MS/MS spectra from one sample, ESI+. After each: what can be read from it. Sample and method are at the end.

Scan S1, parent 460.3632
59.061:17|88.112:72|102.128:28|119.085:66 C9H11+|159.065:100 C7H11O4+|172.064:18|347.712:17|381.264:20|383.315:70 C23H43O4+ (loss of C2H7NO2)
What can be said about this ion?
The ion is C25H50NO6+. Retention 1177 s. CE 30.

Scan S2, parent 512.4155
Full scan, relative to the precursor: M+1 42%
88.112:42|89.060:93 C4H9O2+|116.896:13|133.086:100 C6H13O3+|177.114:20 C11H15NO+•|259.040:14|283.262:18|317.103:14|327.201:23 C14H31O8+
Best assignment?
The ion is C26H58NO8+. Class: Organooxygen compounds. Retention 1179 s. CE 30.

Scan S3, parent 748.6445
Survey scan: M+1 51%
81.070:9 C6H9+|83.085:6 C6H11+|88.112:100|95.085:9 C7H11+|97.101:5 C7H13+|121.101:10 C9H13+|123.117:12 C9H15+|135.117:8 C10H15+|195.174:5 C13H23O+|297.244:5|298.247:6|326.278:5|451.378:17 C28H51O4+|479.410:23|492.414:9|493.416:6|519.441:5 C33H59O4+|520.445:13|521.448:12|548.475:5|549.478:5|575.504:18
Which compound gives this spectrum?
The ion is C46H86NO6+. Class: Glycerolipids. Retention 1176 s. CE 30.

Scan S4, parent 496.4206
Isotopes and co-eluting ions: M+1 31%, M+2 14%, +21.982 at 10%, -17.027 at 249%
88.112:24|89.060:100|102.128:21|133.086:90|177.112:36|231.034:18|283.174:47 C12H27O7+
What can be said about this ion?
The ion is C26H58NO7+. Retention 1176 s. CE 30.

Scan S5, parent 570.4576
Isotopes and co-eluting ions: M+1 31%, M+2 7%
88.112:22|89.060:95 C4H9O2+|133.086:100 C6H13O3+|148.953:8|159.201:9|177.111:32 C8H17O4+|214.750:8|227.163:9 C13H23O3+|371.228:19 C16H35O9+|427.017:11|540.488:9
Best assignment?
The ion is C29H64NO9+. Class: Organooxygen compounds. Retention 1174 s. CE 30.

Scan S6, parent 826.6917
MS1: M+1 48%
93.069:32 C7H9+|95.085:89 C7H11+|97.101:33 C7H13+|107.086:56 C8H11+|109.101:74 C8H13+|121.101:100 C9H13+|123.117:36 C9H15+|133.101:52 C10H13+|135.117:67 C10H15+|149.132:34 C11H17+|161.133:54 C12H17+|163.150:34|184.073:53 C9H12O4+•|285.221:34 C20H29O+|507.442:51 C35H57NO+•|529.424:38 C34H57O4+|531.442:75|533.456:51 C34H61O4+|557.456:37 C36H61O4+|569.457:45|597.483:33|625.517:42 C41H69O4+
Identity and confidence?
Level 4: C52H92NO6+. Retention 1179 s. CE 30.

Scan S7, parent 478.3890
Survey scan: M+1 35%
59.060:2|88.112:100 C5H14N+|102.128:1
What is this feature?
The ion is C29H52NO4+. Retention 1174 s. CE 30.

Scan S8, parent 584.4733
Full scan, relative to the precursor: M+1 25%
75.091:14|88.112:29|89.059:100 C4H9O2+|94.948:13|112.869:13|120.932:13|133.086:90 C6H13O3+|177.112:34 C8H17O4+|279.855:15|465.928:17
Which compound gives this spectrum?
The ion is C30H66NO9+. Class: Organooxygen compounds. Retention 1175 s. CE 30.

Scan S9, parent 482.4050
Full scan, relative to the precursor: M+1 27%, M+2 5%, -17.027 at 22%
88.112:26|89.060:96|94.075:12|133.086:100|154.122:13 C9H16NO+|177.112:37|283.175:49 C12H27O7+
Which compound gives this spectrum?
The ion is C25H56NO7+. Class: Organooxygen compounds. Retention 1179 s. CE 30.

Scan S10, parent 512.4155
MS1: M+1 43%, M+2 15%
88.112:28|89.060:100 C4H9O2+|102.128:19|108.032:14|127.942:13|133.086:92 C6H13O3+|177.112:22 C8H17O4+|327.203:28
What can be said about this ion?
The ion is C26H58NO8+. Class: Organooxygen compounds. Retention 1173 s. CE 30.

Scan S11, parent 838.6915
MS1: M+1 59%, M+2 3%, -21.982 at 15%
91.054:19 C7H7+|93.070:23 C7H9+|95.085:49 C7H11+|105.070:15 C8H9+|107.086:15 C8H11+|109.101:28 C8H13+|119.086:25 C9H11+|121.101:24 C9H13+|131.086:30 C10H11+|133.101:18 C10H13+|135.117:24 C10H15+|145.102:21 C11H13+|159.117:25 C12H15+|161.132:21 C12H17+|173.134:19|201.164:21 C15H21+|257.211:15 C15H29O3+|311.257:18 C19H35O3+|519.440:100 C33H59O4+|567.440:18 C37H59O4+|573.489:15 C40H63NO+•|595.465:16
What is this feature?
Likely formula C53H88O6 ([M+NH4]+, ion C53H92NO6+). Class: Glycerolipids. Retention 1175 s. CE 30.

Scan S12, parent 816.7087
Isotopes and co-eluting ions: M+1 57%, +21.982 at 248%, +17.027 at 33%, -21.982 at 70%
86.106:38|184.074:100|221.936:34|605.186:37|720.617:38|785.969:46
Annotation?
Unassigned. Retention 1178 s. CE 30.

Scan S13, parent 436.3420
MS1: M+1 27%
57.070:9 C4H9+|71.085:15 C5H11+|74.096:5|88.112:7|149.023:100 C8H5O3+|167.033:30 C8H7O4+|282.134:5
Annotation?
Likely formula C26H42O4 ([M+NH4]+, ion C26H46NO4+). Class: Benzene and substituted derivatives. Retention 1172 s. CE 30.

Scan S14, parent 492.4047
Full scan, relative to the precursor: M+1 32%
59.061:3|60.081:3|88.112:12 C5H14N+|102.127:100 C6H16N+|103.131:3|192.136:3
Which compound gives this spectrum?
Tentative composition C30H54NO4+. Retention 1174 s. CE 30.

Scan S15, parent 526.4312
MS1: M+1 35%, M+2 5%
59.061:11|88.112:16|89.060:100|102.128:9|133.086:82|177.112:23|266.191:8|327.202:23 C14H31O8+|457.148:8
Identity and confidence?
Likely formula C27H56O8 ([M+NH4]+, ion C27H60NO8+). Class: Organooxygen compounds. Retention 1174 s. CE 30.
Possible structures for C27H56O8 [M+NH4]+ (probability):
- 19% CCCCCCCCCCCCCOCCOCCOCCOCCOCCOCCOCCO
- 10% CCCCCCCCCCCC(C)OCCOCCOCCOCCOCCOCCOCCO (in silico)
- 71% none of these

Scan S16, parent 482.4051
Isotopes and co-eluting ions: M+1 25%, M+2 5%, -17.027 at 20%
89.060:100|102.127:17|106.026:11|133.086:98|177.114:26|179.791:12|223.849:11|270.967:15|283.175:47 C12H27O7+
Best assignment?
The ion is C25H56NO7+. Class: Organooxygen compounds. Retention 1173 s. CE 30.

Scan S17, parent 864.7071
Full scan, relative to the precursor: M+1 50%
91.054:43 C7H7+|93.069:100 C7H9+|95.085:79 C7H11+|107.086:54 C8H11+|109.101:56 C8H13+|121.101:99 C9H13+|133.084:46|133.101:45 C10H13+|147.117:36 C11H15+|159.119:42|163.148:53 C12H19+|213.194:39|302.304:40|309.345:42|420.088:47|434.765:40|451.370:45|569.457:74|571.477:65
Identity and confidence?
Tentative composition C55H94NO6+. Retention 1174 s. CE 30.

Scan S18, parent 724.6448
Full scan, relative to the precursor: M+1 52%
81.070:34 C6H9+|83.085:16 C6H11+|95.085:35 C7H11+|97.101:19 C7H13+|109.101:17 C8H13+|111.117:9 C8H15+|123.117:52 C9H15+|425.364:27|439.378:91 C27H51O4+|440.382:11|453.394:11 C28H53O4+|465.394:100 C29H53O4+|466.399:8|467.409:11 C29H55O4+|479.408:19 C30H55O4+|493.423:21 C31H57O4+|507.441:10 C32H59O4+|521.458:12|535.477:8|549.488:90 C35H65O4+|550.491:12|563.506:8
Which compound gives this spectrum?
triacylglycerol; TG 41:1; C44H82O6; [M+NH4]+. Retention 1176 s. CE 30.

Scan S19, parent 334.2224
88.112:78 C5H14N+|97.065:100 C6H9O+|102.003:92|113.060:93 C6H9O2+|115.075:68 C6H11O2+
What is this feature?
The ion is C16H32NO6+. Retention 1176 s. CE 30.

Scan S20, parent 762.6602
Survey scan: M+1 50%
81.070:21 C6H9+|83.085:20 C6H11+|88.112:10|95.085:29 C7H11+|97.101:13 C7H13+|109.101:22 C8H13+|121.101:27 C9H13+|123.117:13 C9H15+|135.117:23 C10H15+|191.179:12 C14H23+|209.190:10 C14H25O+|283.226:12 C17H31O3+|311.258:13 C19H35O3+|465.394:15 C29H53O4+|477.394:10 C30H53O4+|491.409:25 C31H55O4+|493.425:11 C31H57O4+|505.425:38 C32H57O4+|519.441:100 C33H59O4+|533.456:23 C34H61O4+|547.472:18 C35H63O4+|561.487:13 C36H65O4+
Best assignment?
The ion is C47H88NO6+. Class: Glycerolipids. Retention 1177 s. CE 30.

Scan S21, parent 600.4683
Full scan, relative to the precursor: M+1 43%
88.112:38|89.060:100 C4H9O2+|102.128:17|133.086:85 C6H13O3+|177.112:26 C8H17O4+|197.104:15 C10H15NO3+•|294.287:14|415.254:22 C18H39O10+
Identity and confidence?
The ion is C30H66NO10+. Class: Organooxygen compounds. Retention 1179 s. CE 30.

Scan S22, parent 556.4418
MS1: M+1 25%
76.878:14|88.112:27|89.060:100 C4H9O2+|133.086:78 C6H13O3+|177.112:24 C8H17O4+|210.247:12|371.226:17 C16H35O9+
Annotation?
The ion is C28H62NO9+. Class: Organooxygen compounds. Retention 1173 s. CE 30.

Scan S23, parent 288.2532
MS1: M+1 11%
88.076:29 C4H10NO+|106.086:100 C4H12NO2+|221.039:7|227.201:19 C14H27O2+ (loss of C2H7NO)|243.724:8|288.254:17 C16H34NO3+ precursor
Which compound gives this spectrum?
Lauryl diethanolamide, CCCCCCCCCCCC(=O)N(CCO)CCO or a close isomer (C16H33NO3, [M+H]+). Class: Fatty Acyls. Retention 1177 s. CE 30.
Possible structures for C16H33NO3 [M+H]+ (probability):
- 16% Lauryl diethanolamide, CCCCCCCCCCCC(=O)N(CCO)CCO
- 84% none of these

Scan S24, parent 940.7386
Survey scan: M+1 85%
105.070:37 C8H9+|107.086:65 C8H11+|109.101:41 C8H13+|117.070:81 C9H9+|119.086:81 C9H11+|121.101:60 C9H13+|131.086:100 C10H11+|133.101:61 C10H13+|145.102:45 C11H13+|147.118:36|149.133:38|159.116:60 C12H15+|161.132:50 C12H17+|163.148:38 C12H19+|172.224:32|173.132:42 C13H17+|201.163:59 C15H21+|234.087:33 C13H14O4+•|267.209:35|301.151:31 C14H23NO6+•|361.275:47 C26H35N+•|622.492:69
Best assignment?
The ion is C61H98NO6+. Class: Glycerolipids. Retention 1177 s. CE 30.

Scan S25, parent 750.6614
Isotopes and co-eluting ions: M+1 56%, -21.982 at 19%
81.070:11 C6H9+|83.086:11 C6H11+|88.112:100|95.085:29 C7H11+|97.101:7 C7H13+|109.101:11 C8H13+|111.116:4|121.101:8 C9H13+|123.117:13 C9H15+|135.117:8 C10H15+|149.132:5 C11H17+|209.189:3|265.253:9 C18H33O+|451.378:59 C28H51O4+|452.381:5|479.408:37 C30H55O4+|507.441:34 C32H59O4+|519.443:23|521.450:3|547.479:4|575.512:11|603.534:26 C39H71O4+
What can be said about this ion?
The ion is C46H88NO6+. Class: Glycerolipids. Retention 1178 s. CE 30.

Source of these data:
Sample origin: Caenorhabditis elegans
Instrument: Thermo Orbitrap ID-X Tribrid
Study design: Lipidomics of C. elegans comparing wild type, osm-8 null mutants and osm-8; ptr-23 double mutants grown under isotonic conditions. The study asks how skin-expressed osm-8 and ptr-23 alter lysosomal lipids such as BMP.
Medium: NGM plates with OP50, 51 mM NaCl
Genotype: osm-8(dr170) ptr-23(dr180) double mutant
Method: positive mode lipidomics, C18
Material: whole worms (day 1 adults)
Time: day 1 adult
Study: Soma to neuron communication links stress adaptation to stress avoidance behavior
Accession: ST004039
